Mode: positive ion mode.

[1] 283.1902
85.101 -> I=5 "C6H13+ (loss of C10H14O4)"
97.065 -> I=12 "C6H9O+ (loss of C10H18O3)"
111.044 -> I=5 "C6H7O2+ (loss of C10H20O2)"
153.091 -> I=30 "C9H13O2+ (loss of C7H14O2)"
209.190 -> I=9 "C14H25O+ (loss of C2H2O3)"
237.185 -> I=68 "C15H25O2+ (loss of CH2O2)"
265.179 -> I=100 "C16H25O3+ (loss of H2O)"
283.192 -> I=5 "C16H27O4+ precursor"
Ion C16H27O4+, likely [M+H]+ of C16H26O4; structure open. Confidence 1.00. It comes off at 279 s.

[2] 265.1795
85.101 -> I=5 "C6H13+ (loss of C10H12O3)"
97.065 -> I=25 "C6H9O+ (loss of C10H16O2)"
107.086 -> I=7 "C8H11+ (loss of C8H14O3)"
111.044 -> I=13 "C6H7O2+ (loss of C10H18O)"
153.091 -> I=58 "C9H13O2+ (loss of C7H12O)"
155.107 -> I=5 "C9H15O2+ (loss of C7H10O)"
195.138 -> I=12 "C12H19O2+ (loss of C4H6O)"
209.190 -> I=13 "C14H25O+ (loss of C2O2)"
237.185 -> I=100 "C15H25O2+ (loss of CO)"
265.180 -> I=48 "C16H25O3+ precursor"
Ion formula C16H25O3+; adduct and structure open. Confidence 0.96. It comes off at 280 s.

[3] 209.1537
84.960 -> I=4
85.101 -> I=12 "C6H13+ (loss of C7H8O2)"
125.060 -> I=100 "C7H9O2+ (loss of C6H12)"
153.091 -> I=5 "C9H13O2+ (loss of C4H8)"
209.153 -> I=52 "C13H21O2+ precursor"
Ion formula C13H21O2+; adduct and structure open. Confidence 1.00. It comes off at 281 s.

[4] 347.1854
111.044 -> I=6 "C6H7O2+"
139.039 -> I=100 "C7H7O3+"
153.091 -> I=21 "C9H13O2+ (loss of C11H14O3)"
167.107 -> I=6 "C10H15O2+ (loss of C10H12O3)"
209.153 -> I=81 "C13H21O2+ (loss of C7H6O3)"
Ion formula C20H27O5+; adduct and structure open. Confidence 1.00. It comes off at 283 s.

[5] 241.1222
141.070 -> I=6 "C11H9+ (loss of C5H8O2)"
165.070 -> I=4 "C13H9+ (loss of C3H8O2)"
166.078 -> I=12 "C13H10+•"
179.085 -> I=6 "C14H11+ (loss of C2H6O2)"
181.101 -> I=100 "C14H13+ (loss of C2H4O2)"
195.117 -> I=15 "C15H15+ (loss of CH2O2)"
241.123 -> I=8 "C16H17O2+ precursor"
Ion formula C16H17O2+; adduct and structure open. Confidence 1.00. It comes off at 284 s.

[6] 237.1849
93.070 -> I=9 "C7H9+ (loss of C8H16O2)"
97.028 -> I=28 "C5H5O2+ (loss of C10H20)"
121.101 -> I=4 "C9H13+ (loss of C6H12O2)"
125.059 -> I=4 "C7H9O2+ (loss of C8H16)"
139.075 -> I=4 "C8H11O2+ (loss of C7H14)"
149.095 -> I=6 "C10H13O+ (loss of C5H12O)"
167.106 -> I=92 "C10H15O2+ (loss of C5H10)"
172.977 -> I=4
181.122 -> I=8 "C11H17O2+ (loss of C4H8)"
185.117 -> I=56
237.185 -> I=100 "C15H25O2+ precursor"
Ion formula C15H25O2+; adduct and structure open. Confidence 1.00. It comes off at 285 s.

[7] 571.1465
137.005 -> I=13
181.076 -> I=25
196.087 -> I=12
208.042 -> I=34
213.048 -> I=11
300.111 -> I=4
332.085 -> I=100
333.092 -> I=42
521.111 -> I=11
No annotation. It comes off at 286 s.

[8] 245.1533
131.085 -> I=8 "C10H11+ (loss of C6H10O2)"
143.085 -> I=100 "C11H11+ (loss of C5H10O2)"
145.101 -> I=11 "C11H13+ (loss of C5H8O2)"
209.132 -> I=18 "C16H17+ (loss of 2 H2O)"
227.143 -> I=14 "C16H19O+ (loss of H2O)"
245.153 -> I=16 "C16H21O2+ precursor"
Ion formula C16H21O2+; adduct and structure open. Confidence 1.00. It comes off at 288 s.

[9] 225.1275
81.070 -> I=3 "C6H9+ (loss of C10H8O)"
113.964 -> I=4
121.048 -> I=4
129.070 -> I=5 "C10H9+ (loss of C6H8O)"
141.070 -> I=14 "C11H9+ (loss of C5H8O)"
155.085 -> I=11 "C12H11+ (loss of C4H6O)"
159.969 -> I=4
165.070 -> I=7 "C13H9+ (loss of C3H8O)"
166.077 -> I=2
169.101 -> I=22 "C13H13+ (loss of C3H4O)"
179.085 -> I=7 "C14H11+ (loss of C2H6O)"
181.101 -> I=18 "C14H13+ (loss of C2H4O)"
183.117 -> I=12 "C14H15+ (loss of C2H2O)"
192.093 -> I=2
197.096 -> I=6 "C14H13O+ (loss of C2H4)"
197.133 -> I=9 "C15H17+ (loss of CO)"
207.117 -> I=36 "C16H15+ (loss of H2O)"
225.127 -> I=100 "C16H17O+ precursor"
Ion formula C16H17O+; adduct and structure open. Confidence 0.99. It comes off at 289 s.

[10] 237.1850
93.070 -> I=5 "C7H9+ (loss of C8H16O2)"
95.085 -> I=4 "C7H11+ (loss of C8H14O2)"
97.028 -> I=25 "C5H5O2+ (loss of C10H20)"
107.085 -> I=5 "C8H11+ (loss of C7H14O2)"
125.060 -> I=7 "C7H9O2+ (loss of C8H16)"
149.096 -> I=8 "C10H13O+ (loss of C5H12O)"
155.107 -> I=5 "C9H15O2+ (loss of C6H10)"
167.107 -> I=100 "C10H15O2+ (loss of C5H10)"
181.122 -> I=9 "C11H17O2+ (loss of C4H8)"
185.117 -> I=53
237.185 -> I=87 "C15H25O2+ precursor"
Ion formula C15H25O2+; adduct and structure open. Confidence 1.00. It comes off at 295 s.

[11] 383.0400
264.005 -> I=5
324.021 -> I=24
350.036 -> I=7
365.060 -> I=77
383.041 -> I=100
No annotation. It comes off at 298 s.

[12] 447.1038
120.044 -> I=9 "C7H6NO+"
137.005 -> I=20 "C7H5OS+"
178.032 -> I=25 "C9H8NOS+"
208.042 -> I=100 "C10H10NO2S+"
222.059 -> I=9 "C11H12NO2S+"
278.030 -> I=4 "C13H12NO2S2+ (loss of C8H11NO3)"
415.077 -> I=22 "C20H19N2O4S2+ (loss of CH4O)"
429.095 -> I=5 "C21H21N2O4S2+ (loss of H2O)"
Ion C21H23N2O5S2+, likely [M+H]+ of C21H22N2O5S2; structure open. Confidence 0.99. It comes off at 300 s.

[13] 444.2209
120.044 -> I=15 "C7H6NO+"
178.032 -> I=10 "C9H8NOS+"
190.032 -> I=100 "C10H8NOS+"
208.042 -> I=47 "C10H10NO2S+"
273.184 -> I=4 "C18H25O2+ (loss of C7H9NO2S)"
426.210 -> I=44 "C25H32NO3S+ (loss of H2O)"
444.219 -> I=6 "C25H34NO4S+ precursor"
Ion C25H34NO4S+, likely [M+H]+ of C25H33NO4S; structure open. Confidence 0.97. It comes off at 302 s.

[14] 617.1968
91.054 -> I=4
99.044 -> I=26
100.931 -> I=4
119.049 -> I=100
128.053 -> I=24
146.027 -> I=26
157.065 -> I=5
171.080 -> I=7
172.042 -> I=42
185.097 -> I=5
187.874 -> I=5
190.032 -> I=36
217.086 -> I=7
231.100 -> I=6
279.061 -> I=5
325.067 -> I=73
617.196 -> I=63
Not annotated. It comes off at 303 s.

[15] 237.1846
85.101 -> I=14 "C6H13+ (loss of C9H12O2)"
111.044 -> I=33 "C6H7O2+ (loss of C9H18)"
153.091 -> I=100 "C9H13O2+ (loss of C6H12)"
195.138 -> I=13 "C12H19O2+ (loss of C3H6)"
237.185 -> I=97 "C15H25O2+ precursor"
Putatively 2-n-hexyl-5-n-propylresorcinol (C15H24O2, [M+H]+): c1(O)cc(CCC)cc(O)c1CCCCCC. Class: Benzenoids / Benzene and substituted derivatives. It comes off at 303 s.

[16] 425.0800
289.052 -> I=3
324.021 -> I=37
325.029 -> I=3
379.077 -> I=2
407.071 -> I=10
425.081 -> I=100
Not annotated. It comes off at 304 s.

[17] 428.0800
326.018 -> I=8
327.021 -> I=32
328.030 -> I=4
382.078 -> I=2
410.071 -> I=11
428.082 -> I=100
Unassigned. It comes off at 305 s.

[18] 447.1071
120.044 -> I=5 "C7H6NO+"
137.005 -> I=14 "C7H5OS+"
178.032 -> I=10 "C9H8NOS+"
190.032 -> I=6 "C10H8NOS+"
208.042 -> I=100 "C10H10NO2S+"
415.077 -> I=31 "C20H19N2O4S2+ (loss of CH4O)"
Ion C21H23N2O5S2+, likely [M+H]+ of C21H22N2O5S2; structure open. Confidence 0.99. It comes off at 305 s.

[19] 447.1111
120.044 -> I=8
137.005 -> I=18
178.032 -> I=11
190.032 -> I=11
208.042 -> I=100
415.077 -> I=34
Unknown. It comes off at 305 s.

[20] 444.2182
120.044 -> I=14 "C7H6NO+"
137.005 -> I=13 "C7H5OS+"
169.076 -> I=5
178.032 -> I=7 "C9H8NOS+"
190.032 -> I=100 "C10H8NOS+"
205.053 -> I=12 "C8H13O4S+"
208.042 -> I=77 "C10H10NO2S+"
222.058 -> I=11 "C11H12NO2S+"
229.053 -> I=6 "C10H13O4S+"
273.185 -> I=5 "C18H25O2+ (loss of C7H9NO2S)"
426.209 -> I=47 "C25H32NO3S+ (loss of H2O)"
444.221 -> I=6 "C25H34NO4S+ precursor"
Ion C25H34NO4S+, likely [M+H]+ of C25H33NO4S; structure open. Confidence 0.95. It comes off at 306 s.

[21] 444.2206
120.044 -> I=13 "C7H6NO+"
178.031 -> I=9 "C9H8NOS+"
190.032 -> I=100 "C10H8NOS+"
208.042 -> I=50 "C10H10NO2S+"
273.184 -> I=7 "C18H25O2+ (loss of C7H9NO2S)"
426.209 -> I=57 "C25H32NO3S+ (loss of H2O)"
444.221 -> I=6 "C25H34NO4S+ precursor"
Ion C25H34NO4S+, likely [M+H]+ of C25H33NO4S; structure open. Confidence 0.97. It comes off at 308 s.

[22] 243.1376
128.062 -> I=7
129.070 -> I=19 "C10H9+ (loss of C6H10O2)"
141.070 -> I=42 "C11H9+ (loss of C5H10O2)"
143.086 -> I=50 "C11H11+ (loss of C5H8O2)"
155.085 -> I=41 "C12H11+ (loss of C4H8O2)"
165.070 -> I=14 "C13H9+ (loss of C3H10O2)"
169.101 -> I=40 "C13H13+ (loss of C3H6O2)"
179.086 -> I=19 "C14H11+ (loss of C2H8O2)"
181.101 -> I=24 "C14H13+ (loss of C2H6O2)"
183.080 -> I=10 "C13H11O+ (loss of C3H8O)"
183.117 -> I=84 "C14H15+ (loss of C2H4O2)"
185.096 -> I=6 "C13H13O+ (loss of C3H6O)"
197.095 -> I=12 "C14H13O+ (loss of C2H6O)"
197.132 -> I=25 "C15H17+ (loss of CH2O2)"
207.117 -> I=61 "C16H15+ (loss of 2 H2O)"
225.127 -> I=100 "C16H17O+ (loss of H2O)"
243.138 -> I=32 "C16H19O2+ precursor"
Ion formula C16H19O2+; adduct and structure open. Confidence 1.00. It comes off at 310 s.
Ranked candidates: 6-[2-[(E)-3-hydroxybut-1-enyl]phenyl]hex-5-enoic acid, CC(O)C=Cc1ccccc1C=CCCCC(=O)O as [M+H-H2O]+ 0.21; O=C1CCC2(O1)C1CCC2Cc2ccccc2C1 as [M+H]+ 0.04; O=C(O)CCC1(O)C2CCC1Cc1ccccc1C2 as [M+H-H2O]+ 0.03; something else 0.72

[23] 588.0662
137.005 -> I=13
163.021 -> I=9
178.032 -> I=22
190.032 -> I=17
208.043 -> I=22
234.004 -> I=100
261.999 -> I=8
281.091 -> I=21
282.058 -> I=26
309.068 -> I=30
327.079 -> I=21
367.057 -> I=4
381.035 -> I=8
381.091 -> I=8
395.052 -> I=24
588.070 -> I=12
Unassigned. It comes off at 313 s.

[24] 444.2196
120.044 -> I=13 "C7H6NO+"
178.032 -> I=8 "C9H8NOS+"
190.032 -> I=100 "C10H8NOS+"
208.042 -> I=48 "C10H10NO2S+"
273.185 -> I=6 "C18H25O2+ (loss of C7H9NO2S)"
426.209 -> I=57 "C25H32NO3S+ (loss of H2O)"
444.219 -> I=7 "C25H34NO4S+ precursor"
Ion C25H34NO4S+, likely [M+H]+ of C25H33NO4S; structure open. Confidence 0.97. It comes off at 313 s.

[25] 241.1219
141.069 -> I=5 "C11H9+ (loss of C5H8O2)"
165.069 -> I=5 "C13H9+ (loss of C3H8O2)"
166.077 -> I=12 "C13H10+•"
179.085 -> I=6 "C14H11+ (loss of C2H6O2)"
181.101 -> I=100 "C14H13+ (loss of C2H4O2)"
195.117 -> I=15 "C15H15+ (loss of CH2O2)"
241.122 -> I=10 "C16H17O2+ precursor"
Ion formula C16H17O2+; adduct and structure open. Confidence 1.00. It comes off at 316 s.

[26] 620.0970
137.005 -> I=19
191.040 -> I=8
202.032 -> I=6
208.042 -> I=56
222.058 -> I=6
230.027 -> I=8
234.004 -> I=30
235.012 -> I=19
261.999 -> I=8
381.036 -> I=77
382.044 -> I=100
Not annotated. It comes off at 318 s.

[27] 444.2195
120.044 -> I=13 "C7H6NO+"
178.032 -> I=9 "C9H8NOS+"
190.032 -> I=100 "C10H8NOS+"
208.042 -> I=44 "C10H10NO2S+"
273.184 -> I=6 "C18H25O2+ (loss of C7H9NO2S)"
426.209 -> I=51 "C25H32NO3S+ (loss of H2O)"
444.220 -> I=7 "C25H34NO4S+ precursor"
Ion C25H34NO4S+, likely [M+H]+ of C25H33NO4S; structure open. Confidence 0.97. It comes off at 319 s.

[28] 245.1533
120.080 -> I=18
131.085 -> I=9 "C10H11+ (loss of C6H10O2)"
143.085 -> I=100 "C11H11+ (loss of C5H10O2)"
145.101 -> I=10 "C11H13+ (loss of C5H8O2)"
154.073 -> I=5
209.132 -> I=14 "C16H17+ (loss of 2 H2O)"
217.133 -> I=5
227.143 -> I=16 "C16H19O+ (loss of H2O)"
245.153 -> I=19 "C16H21O2+ precursor"
Level 4: C16H21O2+. It comes off at 319 s.

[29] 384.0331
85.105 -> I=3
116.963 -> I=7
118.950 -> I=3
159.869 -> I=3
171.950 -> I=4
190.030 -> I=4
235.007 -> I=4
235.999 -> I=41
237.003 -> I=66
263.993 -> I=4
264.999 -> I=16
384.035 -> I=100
No confident match or formula. It comes off at 322 s.

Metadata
Sample origin: Pseudomonas
MS platform: Q Exactive
Title: Fractions Pseudomonas
